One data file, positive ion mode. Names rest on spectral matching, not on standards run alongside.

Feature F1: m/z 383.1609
productMz:146.0304, rel_int:7;
productMz:259.0880, rel_int:10;
productMz:287.0875, rel_int:15;
productMz:291.1117, rel_int:45, id:C18H15N2O2+ (loss of C3H8O3);
productMz:292.1141, rel_int:8;
productMz:307.1053, rel_int:6, id:C18H15N2O3+ (loss of C3H8O2);
productMz:319.1053, rel_int:100, id:C19H15N2O3+ (loss of C2H8O2);
productMz:320.1058, rel_int:25;
productMz:321.1234, rel_int:8, id:C19H17N2O3+ (loss of C2H6O2);
productMz:323.1372, rel_int:53, id:C19H19N2O3+ (loss of C2H4O2);
productMz:324.1432, rel_int:9;
productMz:351.1315, rel_int:84, id:C20H19N2O4+ (loss of CH4O);
productMz:352.1351, rel_int:19;
productMz:381.3353, rel_int:7
-> Likely formula C21H22N2O5 ([M+H]+, ion C21H23N2O5+). Estimated probability 0.91. Elutes at 18.4 min.
Ranked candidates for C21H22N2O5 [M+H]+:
COC(=O)C1=C(C)N=C(C)C(C(=O)OC)C1c1cc2cc(C)ccc2[nH]c1=O 0.07
COC(=O)C1=C(C)N=C(C)C(C(=O)OC)C1c1cc2ccc(C)cc2[nH]c1=O 0.05
other 0.88

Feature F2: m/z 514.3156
productMz:108.0833, rel_int:1;
productMz:109.0972, rel_int:1;
productMz:130.0635, rel_int:1, id:C9H8N+;
productMz:277.0997, rel_int:1;
productMz:305.0964, rel_int:1, id:C14H18NaO6+;
productMz:403.1223, rel_int:1;
productMz:414.3017, rel_int:1;
productMz:415.3133, rel_int:1;
productMz:416.3040, rel_int:4;
productMz:417.3173, rel_int:2;
productMz:454.2910, rel_int:10, id:C26H41NNaO4+ (loss of C2H4O2);
productMz:455.2948, rel_int:2;
productMz:456.2914, rel_int:1;
productMz:514.3137, rel_int:100, id:C28H45NNaO6+ (precursor)
-> Likely formula C28H45NO6 ([M+Na]+, ion C28H45NNaO6+). Likely class: Steroids and steroid derivatives. Another ion of the same compound would help confirm this. Estimated probability 0.92. Elutes at 20.8 min.

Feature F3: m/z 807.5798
productMz:415.2810, rel_int:100;
productMz:416.2838, rel_int:55;
productMz:417.2825, rel_int:10;
productMz:433.2885, rel_int:7;
productMz:434.2913, rel_int:3;
productMz:456.3096, rel_int:10;
productMz:457.3104, rel_int:8, id:C23H46NaO7+;
productMz:807.5704, rel_int:7, id:C48H80NaO8+ (precursor)
-> The ion is C48H80NaO8+. Likely class: Steroids and steroid derivatives. Estimated probability 0.97. Elutes at 20.4 min.

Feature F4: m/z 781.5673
productMz:320.2377, rel_int:4;
productMz:321.2579, rel_int:6, id:C24H33+;
productMz:337.2524, rel_int:33, id:C24H33O+;
productMz:338.2534, rel_int:13;
productMz:355.2611, rel_int:81, id:C24H35O2+;
productMz:356.2630, rel_int:21;
productMz:357.2777, rel_int:100, id:C24H37O2+;
productMz:358.2794, rel_int:26;
productMz:373.2720, rel_int:98, id:C24H37O3+;
productMz:374.2768, rel_int:21;
productMz:375.2861, rel_int:24, id:C24H39O3+;
productMz:408.2902, rel_int:5;
productMz:413.2775, rel_int:4;
productMz:766.5759, rel_int:6
-> The ion is C48H77O8+. Likely class: Steroids and steroid derivatives. Estimated probability 0.98. Elutes at 20.7 min.
Ranked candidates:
7alpha-hydroxy-3-oxo-5beta-cholan-24-oate, CC(CCC(=O)O)C1CCC2C3C(O)CC4CC(=O)CCC4(C)C3CCC12C as [2M+H]+ 0.10
CC(CCC(=O)O)C1CCC2C3C(O)CC4CC(OC(=O)CCC(C)C5CCC6C7C(O)CC8CC(O)CCC8(C)C7CC(=O)C56C)CCC4(C)C3CCC12C as [M+H]+ 0.05
12alpha-hydroxy-3-oxo-5beta-cholan-24-oate, CC(CCC(=O)O)C1CCC2C3CCC4CC(=O)CCC4(C)C3CC(O)C12C as [2M+H]+ 0.04
other 0.81

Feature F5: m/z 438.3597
productMz:91.0514, rel_int:2;
productMz:105.0693, rel_int:6, id:C8H9+;
productMz:107.0850, rel_int:2;
productMz:119.0838, rel_int:4;
productMz:145.1001, rel_int:2;
productMz:349.2866, rel_int:6, id:C26H37+ (loss of H11NO4);
productMz:367.2987, rel_int:100, id:C26H39O+ (loss of H9NO3);
productMz:368.3010, rel_int:24;
productMz:369.3080, rel_int:5;
productMz:385.3087, rel_int:42, id:C26H41O2+ (loss of 2 H2O + NH3);
productMz:386.3124, rel_int:10;
productMz:387.3152, rel_int:2
-> Likely formula C26H44O4 ([M+NH4]+, ion C26H48NO4+). Likely class: Steroids and steroid derivatives. Estimated probability 0.90. Elutes at 20.9 min.
Ranked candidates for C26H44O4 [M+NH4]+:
CCC(=O)CCC(C)C1CCC2C3C(O)CC4CC(O)CCC4(C)C3CC(O)C12C 0.18
CC(CCCC(C)(C)O)C1CCC2C(=CC=C3CC(O)C(O)C(O)C3)CCCC21C 0.03
other 0.79

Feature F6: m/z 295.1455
productMz:92.0514, rel_int:3;
productMz:103.0508, rel_int:14, id:C3H7N2O2+ (loss of C15H12);
productMz:104.0490, rel_int:6, id:C7H6N+ (loss of C11H13NO2);
productMz:106.0607, rel_int:3;
productMz:117.0369, rel_int:2;
productMz:118.0634, rel_int:14;
productMz:128.0602, rel_int:3;
productMz:130.0652, rel_int:100, id:C9H8N+ (loss of C9H11NO2);
productMz:131.0658, rel_int:13;
productMz:142.0725, rel_int:3;
productMz:264.1203, rel_int:2;
productMz:276.1076, rel_int:7;
productMz:277.1139, rel_int:4;
productMz:293.1338, rel_int:4
-> The ion is C18H19N2O2+. Likely class: Indoles and derivatives. Estimated probability 0.99. Elutes at 17.9 min.

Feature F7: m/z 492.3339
productMz:105.0692, rel_int:4;
productMz:107.0830, rel_int:4;
productMz:119.0852, rel_int:2;
productMz:130.0639, rel_int:8, id:C9H8N+;
productMz:300.1216, rel_int:2;
productMz:321.2560, rel_int:6;
productMz:339.2677, rel_int:16, id:C24H35O+ (loss of C4H11NO5);
productMz:340.2714, rel_int:5;
productMz:414.2992, rel_int:100, id:C26H40NO3+ (loss of C2H6O3);
productMz:415.3033, rel_int:31;
productMz:416.3025, rel_int:4;
productMz:474.3191, rel_int:2
-> Likely formula C28H45NO6 ([M+H]+, ion C28H46NO6+). Likely class: Steroids and steroid derivatives. Estimated probability 0.98. Elutes at 20.7 min.
Ranked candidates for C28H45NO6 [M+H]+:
CC(=O)OC1CCC2(C)C(CCC3C2CC(O)C2(C)C(C(C)CCC(=O)NCC(=O)O)CCC32)C1 (in silico) 0.09
CC(=O)OC1CCC2(C)C(C1)CC(O)C1C2CCC2(C)C(C(C)CCC(=O)NCC(=O)O)CCC12 (in silico) 0.03
other 0.88

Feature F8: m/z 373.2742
productMz:91.0514, rel_int:8;
productMz:105.0702, rel_int:20, id:C8H9+;
productMz:107.0861, rel_int:16, id:C8H11+;
productMz:119.0855, rel_int:15, id:C9H11+;
productMz:121.0956, rel_int:5;
productMz:131.0805, rel_int:5;
productMz:133.1005, rel_int:7, id:C10H13+;
productMz:319.2340, rel_int:6;
productMz:324.1212, rel_int:12;
productMz:326.1267, rel_int:11;
productMz:337.2493, rel_int:14, id:C24H33O+ (loss of 2 H2O);
productMz:355.2637, rel_int:100, id:C24H35O2+ (loss of H2O);
productMz:356.2643, rel_int:32;
productMz:373.2709, rel_int:84, id:C24H37O3+ (precursor)
-> The ion is C24H37O3+. Likely class: Steroids and steroid derivatives. Estimated probability 0.99. Elutes at 16.4 min.

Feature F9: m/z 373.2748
productMz:93.0688, rel_int:6, id:C7H9+;
productMz:105.0703, rel_int:12, id:C8H9+;
productMz:117.0649, rel_int:8;
productMz:119.0847, rel_int:9, id:C9H11+;
productMz:131.0776, rel_int:3;
productMz:135.1124, rel_int:3;
productMz:261.0018, rel_int:17;
productMz:319.2423, rel_int:4;
productMz:337.2412, rel_int:4;
productMz:342.0814, rel_int:5;
productMz:355.2617, rel_int:100, id:C24H35O2+ (loss of H2O);
productMz:356.2668, rel_int:31;
productMz:357.2659, rel_int:8;
productMz:373.2721, rel_int:31, id:C24H37O3+ (precursor)
-> The ion is C24H37O3+. Likely class: Steroids and steroid derivatives. Estimated probability 1.00. Elutes at 19.6 min.

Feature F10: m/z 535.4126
productMz:102.0872, rel_int:12;
productMz:105.0697, rel_int:3;
productMz:107.0844, rel_int:2;
productMz:339.2603, rel_int:2;
productMz:499.3860, rel_int:100, id:C31H51N2O3+ (loss of 2 H2O);
productMz:500.3916, rel_int:31;
productMz:501.3892, rel_int:6;
productMz:515.3831, rel_int:2;
productMz:517.3978, rel_int:64, id:C31H53N2O4+ (loss of H2O);
productMz:518.4007, rel_int:24;
productMz:519.3998, rel_int:5;
productMz:535.4081, rel_int:30, id:C31H55N2O5+ (precursor)
-> Likely formula C31H54N2O5 ([M+H]+, ion C31H55N2O5+). Likely class: Steroids and steroid derivatives. Estimated probability 0.93. Elutes at 18.0 min.
Ranked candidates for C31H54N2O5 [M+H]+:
CC(=O)N(O)CCCCCNC(=O)CCC(C)C1CCC2C3C(O)CC4CC(O)CCC4(C)C3CCC12C (in silico) 0.06
CC(=O)N(O)CCCCCNC(=O)CCC(C)C1CCC2C3CCC4CC(O)CCC4(C)C3CC(O)C12C (in silico) 0.05
other 0.89

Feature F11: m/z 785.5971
productMz:107.0851, rel_int:3;
productMz:109.0990, rel_int:3;
productMz:121.0983, rel_int:3;
productMz:135.1143, rel_int:4;
productMz:147.1155, rel_int:3;
productMz:149.1326, rel_int:3;
productMz:161.1325, rel_int:2;
productMz:275.2013, rel_int:3;
productMz:339.2668, rel_int:5, id:C24H35O+;
productMz:357.2788, rel_int:100, id:C24H37O2+;
productMz:358.2819, rel_int:45;
productMz:359.2827, rel_int:7;
productMz:375.2886, rel_int:20, id:C24H39O3+;
productMz:376.2917, rel_int:7
-> The ion is C48H81O8+. Likely class: Steroids and steroid derivatives. Estimated probability 1.00. Elutes at 19.9 min.
Ranked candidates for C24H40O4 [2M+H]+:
ChenoDeoxyCholic acid, CC(CCC(=O)O)C1CCC2C3C(O)CC4CC(O)CCC4(C)C3CCC12C 0.30
Hyodeoxycholic acid, CC(CCC(=O)O)C1CCC2C3CC(O)C4CC(O)CCC4(C)C3CCC12C 0.06
other 0.64

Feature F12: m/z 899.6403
productMz:339.2793, rel_int:39, id:C23H35N2+;
productMz:340.2698, rel_int:24;
productMz:414.2977, rel_int:100, id:C26H40NO3+;
productMz:415.3013, rel_int:98, id:C23H43O6+;
productMz:416.3069, rel_int:64, id:C30H40O+•;
productMz:432.3133, rel_int:81, id:C29H40N2O+•;
productMz:433.3109, rel_int:92;
productMz:434.3242, rel_int:62, id:C26H44NO4+;
productMz:450.3204, rel_int:86, id:C26H44NO5+;
productMz:451.3219, rel_int:96;
productMz:452.3239, rel_int:47;
productMz:454.1535, rel_int:27;
productMz:494.2860, rel_int:30, id:C30H40NO5+;
productMz:495.1206, rel_int:25
-> The ion is C52H87N2O10+. Likely class: Steroids and steroid derivatives. Estimated probability 1.00. Elutes at 16.9 min.

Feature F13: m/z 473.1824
productMz:167.0612, rel_int:2;
productMz:185.0715, rel_int:3;
productMz:314.1269, rel_int:100, id:C20H16N3O+ (loss of C6H9NO4);
productMz:315.1310, rel_int:21;
productMz:316.1371, rel_int:3;
productMz:342.1218, rel_int:22, id:C21H16N3O2+ (loss of C5H9NO3);
productMz:343.1269, rel_int:5
-> Likely formula C26H24N4O5 ([M+H]+, ion C26H25N4O5+). Likely class: Carboxylic acids and derivatives. Estimated probability 0.96. Elutes at 16.4 min.

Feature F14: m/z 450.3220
productMz:105.0678, rel_int:4;
productMz:107.0838, rel_int:4;
productMz:119.0831, rel_int:3;
productMz:121.1004, rel_int:2;
productMz:321.2547, rel_int:6, id:C24H33+ (loss of C2H11NO5);
productMz:339.2676, rel_int:15, id:C24H35O+ (loss of C2H9NO4);
productMz:340.2657, rel_int:3;
productMz:414.2990, rel_int:100, id:C26H40NO3+ (loss of 2 H2O);
productMz:415.3022, rel_int:27;
productMz:416.3043, rel_int:5;
productMz:432.3091, rel_int:5, id:C26H42NO4+ (loss of H2O);
productMz:433.3152, rel_int:2
-> The ion is C26H44NO5+. Likely class: Steroids and steroid derivatives. May be an in-source fragment. Estimated probability 1.00. Elutes at 16.8 min.

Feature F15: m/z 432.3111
productMz:105.0645, rel_int:12;
productMz:107.0943, rel_int:7;
productMz:119.0831, rel_int:9;
productMz:285.1183, rel_int:6;
productMz:306.2180, rel_int:7;
productMz:321.2609, rel_int:17;
productMz:339.2740, rel_int:36;
productMz:375.2065, rel_int:6;
productMz:381.3096, rel_int:10;
productMz:413.3028, rel_int:7;
productMz:414.2981, rel_int:100, id:C26H40NO3+ (loss of H2O);
productMz:415.3030, rel_int:27;
productMz:416.3091, rel_int:6;
productMz:430.3343, rel_int:16
-> The ion is C26H42NO4+. Estimated probability 0.99. Elutes at 16.8 min.

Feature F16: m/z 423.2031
productMz:167.0611, rel_int:2;
productMz:262.1292, rel_int:2;
productMz:280.1431, rel_int:100, id:C17H18N3O+ (loss of C6H9NO3);
productMz:281.1472, rel_int:17;
productMz:282.1506, rel_int:2;
productMz:308.1388, rel_int:22, id:C18H18N3O2+ (loss of C5H9NO2);
productMz:309.1375, rel_int:3;
productMz:332.0366, rel_int:2;
productMz:364.0429, rel_int:3;
productMz:423.2036, rel_int:4, id:C23H27N4O4+ (precursor)
-> Likely formula C23H26N4O4 ([M+H]+, ion C23H27N4O4+). Likely class: Carboxylic acids and derivatives. Estimated probability 0.97. Elutes at 18.9 min.
Ranked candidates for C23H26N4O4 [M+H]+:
CCC(C)C(NC(=O)c1cc2c(cn1)[nH]c1ccccc12)C(=O)N1CCCC1C(=O)O 0.18
CC(C)CC(NC(=O)c1cc2c(cn1)[nH]c1ccccc12)C(=O)N1CCCC1C(=O)O 0.15
other 0.67

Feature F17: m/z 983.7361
productMz:100.0761, rel_int:8, id:C5H10NO+;
productMz:340.2715, rel_int:4;
productMz:456.3462, rel_int:62, id:C29H46NO3+;
productMz:457.3547, rel_int:34, id:C32H45N2+;
productMz:458.3484, rel_int:9;
productMz:474.3517, rel_int:13;
productMz:475.3654, rel_int:8, id:C32H47N2O+;
productMz:490.3479, rel_int:3;
productMz:492.3684, rel_int:100;
productMz:493.3713, rel_int:67, id:C26H53O8+;
productMz:494.3681, rel_int:15, id:C25H52NO8+;
productMz:495.3474, rel_int:3;
productMz:512.3369, rel_int:3;
productMz:514.3439, rel_int:7, id:C38H44N+
-> The ion is C58H99N2O10+. Likely class: Steroids and steroid derivatives. Estimated probability 0.99. Elutes at 18.2 min.

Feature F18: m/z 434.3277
productMz:95.0844, rel_int:3;
productMz:102.0317, rel_int:3;
productMz:105.0686, rel_int:7;
productMz:107.0894, rel_int:5;
productMz:119.0796, rel_int:4;
productMz:121.1002, rel_int:2;
productMz:323.2729, rel_int:29, id:C24H35+ (loss of C2H9NO4);
productMz:324.2744, rel_int:5;
productMz:325.2741, rel_int:2;
productMz:341.2846, rel_int:36, id:C24H37O+ (loss of C2H7NO3);
productMz:342.2867, rel_int:5;
productMz:416.3158, rel_int:100, id:C26H42NO3+ (loss of H2O);
productMz:417.3134, rel_int:17;
productMz:418.3290, rel_int:5
-> Tentative: Glycolithocholic acid (C26H43NO4, [M+H]+), CC(CCC(=O)NCC(=O)O)C1CCC2C3CCC4CC(O)CCC4(C)C3CCC12C, or a close isomer. Compound class: Lipids and lipid-like molecules > Steroids and steroid derivatives. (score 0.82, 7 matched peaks). Elutes at 20.7 min.

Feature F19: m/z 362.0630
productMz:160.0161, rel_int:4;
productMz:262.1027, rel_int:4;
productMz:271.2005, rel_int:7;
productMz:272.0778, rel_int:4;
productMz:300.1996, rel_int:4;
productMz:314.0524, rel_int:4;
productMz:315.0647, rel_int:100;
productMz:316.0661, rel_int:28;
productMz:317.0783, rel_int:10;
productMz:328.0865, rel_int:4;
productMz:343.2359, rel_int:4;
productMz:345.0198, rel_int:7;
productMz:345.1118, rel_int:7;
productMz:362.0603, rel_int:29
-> Precursor ion composition C16H13FN3O4S+; no structure assigned. Elutes at 16.4 min.

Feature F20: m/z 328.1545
productMz:268.1328, rel_int:5, id:C17H18NO2+ (loss of C2H4O2);
productMz:269.1400, rel_int:2;
productMz:278.1174, rel_int:7;
productMz:296.1287, rel_int:2;
productMz:310.1438, rel_int:69, id:C19H20NO3+ (loss of H2O);
productMz:311.1463, rel_int:16;
productMz:328.1536, rel_int:100, id:C19H22NO4+ (precursor)
-> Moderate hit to Naloxone, C=CCN1CCC23c4c5ccc(O)c4OC2C(=O)CCC3(O)C1C5; C19H21NO4 as [M+H]+. The formula is firmer than the structure. Compound class: Benzenoids > Phenanthrenes and derivatives. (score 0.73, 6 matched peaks). Elutes at 17.9 min.

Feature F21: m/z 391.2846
productMz:105.0695, rel_int:14;
productMz:107.0852, rel_int:12;
productMz:119.0832, rel_int:8;
productMz:145.1018, rel_int:10;
productMz:309.2575, rel_int:100, id:C23H33+ (loss of CH6O4);
productMz:310.2596, rel_int:26;
productMz:319.2411, rel_int:7, id:C24H31+ (loss of H8O4);
productMz:327.2668, rel_int:5, id:C23H35O+ (loss of CH2O2 + H2O);
productMz:337.2502, rel_int:31, id:C24H33O+ (loss of 3 H2O);
productMz:338.2511, rel_int:8;
productMz:355.2623, rel_int:95, id:C24H35O2+ (loss of 2 H2O);
productMz:356.2675, rel_int:26;
productMz:373.2727, rel_int:36, id:C24H37O3+ (loss of H2O);
productMz:374.2757, rel_int:9
-> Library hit: 12-Ketolithocholic acid; C24H38O4; [M+H]+; C12(C)C(=O)CC3C(CCC4CC(O)CCC43C)C1CCC2C(C)CCC(=O)O. Belongs to Lipids and lipid-like molecules / Steroids and steroid derivatives. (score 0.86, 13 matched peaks). Elutes at 18.7 min.

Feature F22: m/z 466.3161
productMz:105.0631, rel_int:6;
productMz:263.0798, rel_int:8;
productMz:295.1125, rel_int:8;
productMz:323.2476, rel_int:11;
productMz:335.2353, rel_int:24, id:C24H31O+ (loss of C2H13NO5);
productMz:353.2464, rel_int:100, id:C24H33O2+ (loss of C2H11NO4);
productMz:354.2466, rel_int:29;
productMz:355.2577, rel_int:5;
productMz:371.2557, rel_int:59, id:C24H35O3+ (loss of C2H9NO3);
productMz:372.2606, rel_int:25;
productMz:413.2669, rel_int:39, id:C26H37O4+ (loss of 2 H2O + NH3);
productMz:414.2766, rel_int:6;
productMz:431.2784, rel_int:52, id:C26H39O5+ (loss of H2O + NH3);
productMz:432.2806, rel_int:10
-> Likely formula C26H40O6 ([M+NH4]+, ion C26H44NO6+). Likely class: Steroids and steroid derivatives. Estimated probability 0.95. Elutes at 18.0 min.

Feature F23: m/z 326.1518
productMz:140.0487, rel_int:11, id:C10H6N+ (loss of C8H14N2O3);
productMz:167.0608, rel_int:13;
productMz:185.0730, rel_int:3;
productMz:280.1447, rel_int:100, id:C17H18N3O+ (loss of CH2O2);
productMz:281.1471, rel_int:23;
productMz:282.1458, rel_int:2;
productMz:326.1490, rel_int:41, id:C18H20N3O3+ (precursor)
-> Likely formula C18H19N3O3 ([M+H]+, ion C18H20N3O3+). Estimated probability 0.95. Elutes at 19.9 min.
Ranked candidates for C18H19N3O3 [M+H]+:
CCC(C)C(NC(=O)c1cc2c(cn1)[nH]c1ccccc12)C(=O)O 0.12
CCC(C)C(NC(=O)c1nccc2c1[nH]c1ccccc12)C(=O)O (in silico) 0.09
CC(C)CC(NC(=O)c1cc2c(cn1)[nH]c1ccccc12)C(=O)O 0.05
other 0.74

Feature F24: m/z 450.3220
productMz:105.0680, rel_int:7;
productMz:107.0834, rel_int:5;
productMz:109.0985, rel_int:3;
productMz:119.0842, rel_int:5, id:C9H11+;
productMz:121.0976, rel_int:3;
productMz:133.0992, rel_int:3;
productMz:304.1889, rel_int:2;
productMz:321.2555, rel_int:9, id:C24H33+ (loss of C2H11NO5);
productMz:339.2672, rel_int:21, id:C24H35O+ (loss of C2H9NO4);
productMz:340.2698, rel_int:5;
productMz:414.2992, rel_int:100, id:C26H40NO3+ (loss of 2 H2O);
productMz:415.3015, rel_int:27;
productMz:416.3030, rel_int:5;
productMz:432.3103, rel_int:3
-> The ion is C26H44NO5+. Likely class: Steroids and steroid derivatives. May be an in-source fragment. Estimated probability 1.00. Elutes at 17.3 min.

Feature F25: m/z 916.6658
productMz:339.2672, rel_int:8, id:C24H35O+;
productMz:414.2977, rel_int:75, id:C26H40NO3+;
productMz:415.3052, rel_int:57, id:C23H43O6+;
productMz:416.3040, rel_int:24, id:C28H38N3+;
productMz:433.3162, rel_int:9;
productMz:450.3209, rel_int:64, id:C26H44NO5+;
productMz:451.3262, rel_int:45, id:C23H47O8+;
productMz:452.3226, rel_int:24;
productMz:470.2827, rel_int:100;
productMz:471.2811, rel_int:22, id:C27H39N2O5+;
productMz:472.3003, rel_int:92;
productMz:900.6493, rel_int:9;
productMz:901.6359, rel_int:29, id:C51H87N3O10+•;
productMz:902.6628, rel_int:23
-> The ion is C52H90N3O10+. Another ion of the same compound would help confirm this. Estimated probability 0.96. Elutes at 17.4 min.

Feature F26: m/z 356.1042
productMz:255.0908, rel_int:14, id:C18H11N2+ (loss of C3H3NO3);
productMz:256.0954, rel_int:3;
productMz:280.0849, rel_int:4, id:C19H10N3+ (loss of C2H4O3);
productMz:281.0944, rel_int:31;
productMz:282.1003, rel_int:33, id:C19H12N3+ (loss of C2H2O3);
productMz:283.0977, rel_int:8;
productMz:309.0898, rel_int:5;
productMz:310.0968, rel_int:83, id:C20H12N3O+ (loss of CH2O2);
productMz:311.1016, rel_int:20;
productMz:328.1078, rel_int:38, id:C20H14N3O2+ (loss of CO);
productMz:329.1099, rel_int:9;
productMz:338.0921, rel_int:20, id:C21H12N3O2+ (loss of H2O);
productMz:339.0958, rel_int:5;
productMz:356.1034, rel_int:100, id:C21H14N3O3+ (precursor)
-> Likely formula C21H13N3O3 ([M+H]+, ion C21H14N3O3+). Estimated probability 0.97. Elutes at 19.0 min.
Ranked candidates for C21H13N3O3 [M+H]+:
O=C(O)c1cc2c([nH]c3ccccc32)c(=O)c(-c2c[nH]c3ccccc23)n1 0.33
Pityriacitrin B, O=C(O)c1cc2c([nH]c3ccccc32)c(C(=O)c2c[nH]c3ccccc23)n1 0.04
other 0.63

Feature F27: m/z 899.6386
productMz:321.2554, rel_int:9, id:C24H33+;
productMz:322.2609, rel_int:4;
productMz:339.2667, rel_int:13, id:C24H35O+;
productMz:340.2718, rel_int:7;
productMz:354.0700, rel_int:5;
productMz:414.2989, rel_int:78, id:C26H40NO3+;
productMz:415.3012, rel_int:42, id:C23H43O6+;
productMz:416.2999, rel_int:15, id:C22H42NO6+;
productMz:432.3082, rel_int:20, id:C26H42NO4+;
productMz:433.3116, rel_int:13, id:C23H45O7+;
productMz:450.3190, rel_int:100, id:C26H44NO5+;
productMz:451.3250, rel_int:51, id:C23H47O8+;
productMz:452.3253, rel_int:22;
productMz:457.0972, rel_int:12
-> The ion is C52H87N2O10+. Likely class: Steroids and steroid derivatives. Estimated probability 1.00. Elutes at 17.4 min.

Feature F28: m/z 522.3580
productMz:98.9802, rel_int:10;
productMz:104.1058, rel_int:8, id:C5H14NO+;
productMz:124.9986, rel_int:59, id:C2H6O4P+;
productMz:126.0050, rel_int:3;
productMz:166.0302, rel_int:3;
productMz:184.0743, rel_int:13, id:C12H10NO+;
productMz:276.9937, rel_int:3;
productMz:288.0818, rel_int:5;
productMz:339.2791, rel_int:3;
productMz:475.0125, rel_int:3;
productMz:504.3474, rel_int:17;
productMz:505.3455, rel_int:5;
productMz:520.1803, rel_int:6;
productMz:522.3511, rel_int:100, id:C26H53NO7P+ (precursor)
-> The ion is C26H53NO7P+. Likely class: Glycerophospholipids. Estimated probability 0.98. Elutes at 22.5 min.

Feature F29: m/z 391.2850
productMz:105.0670, rel_int:12;
productMz:107.0858, rel_int:7, id:C8H11+;
productMz:109.1002, rel_int:4;
productMz:117.0651, rel_int:3;
productMz:119.0861, rel_int:6;
productMz:319.2397, rel_int:8, id:C24H31+ (loss of H8O4);
productMz:320.2414, rel_int:3;
productMz:337.2510, rel_int:53, id:C24H33O+ (loss of 3 H2O);
productMz:338.2531, rel_int:10;
productMz:355.2627, rel_int:100, id:C24H35O2+ (loss of 2 H2O);
productMz:356.2676, rel_int:23;
productMz:357.2702, rel_int:5;
productMz:373.2737, rel_int:24, id:C24H37O3+ (loss of H2O);
productMz:374.2776, rel_int:6
-> The ion is C24H39O4+. Likely class: Steroids and steroid derivatives. Estimated probability 1.00. Elutes at 18.3 min.

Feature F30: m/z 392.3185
productMz:91.0442, rel_int:4;
productMz:105.0671, rel_int:6;
productMz:107.0831, rel_int:7;
productMz:109.1044, rel_int:3;
productMz:119.0851, rel_int:3;
productMz:133.1034, rel_int:3;
productMz:321.2595, rel_int:9;
productMz:322.2622, rel_int:4;
productMz:339.2684, rel_int:30, id:C24H35O+ (loss of 2 H2O + NH3);
productMz:340.2714, rel_int:9;
productMz:355.2574, rel_int:5;
productMz:356.2941, rel_int:100, id:C24H38NO+ (loss of 2 H2O);
productMz:357.2968, rel_int:29;
productMz:374.2925, rel_int:3
-> Likely formula C24H41NO3 ([M+H]+, ion C24H42NO3+). Likely class: Steroids and steroid derivatives. Estimated probability 0.97. Elutes at 17.7 min.
Ranked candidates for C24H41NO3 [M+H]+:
CC(CCC(N)=O)C1CCC2C3CCC4CC(O)CCC4(C)C3CC(O)C12C 0.18
CC(CCC(N)=O)C1CCC2C3C(O)CC4CC(O)CCC4(C)C3CCC12C 0.11
CC(CCC(N)=O)C1CCC2C3CC(O)C4CC(O)CCC4(C)C3CCC12C (in silico) 0.04
other 0.67

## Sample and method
Species: Paracoccus homiensis
MS platform: micrOTOF-Q II
Study design: Marine bacteria isolates were grown in A1 liquid medium and extracted with ethyl acetate for molecular networking. Isolates are annotated with insecticidal and cytotoxic activity and origin.
Sample metadata: extract: ethyl acetate; insecticidal activity class: C; material: bacterial culture extract; method: C18 reverse phase, ESI positive, micrOTOF-Q II; medium: A1 liquid medium
Study: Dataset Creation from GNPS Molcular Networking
Tags: Marine, Bacteria
Accession: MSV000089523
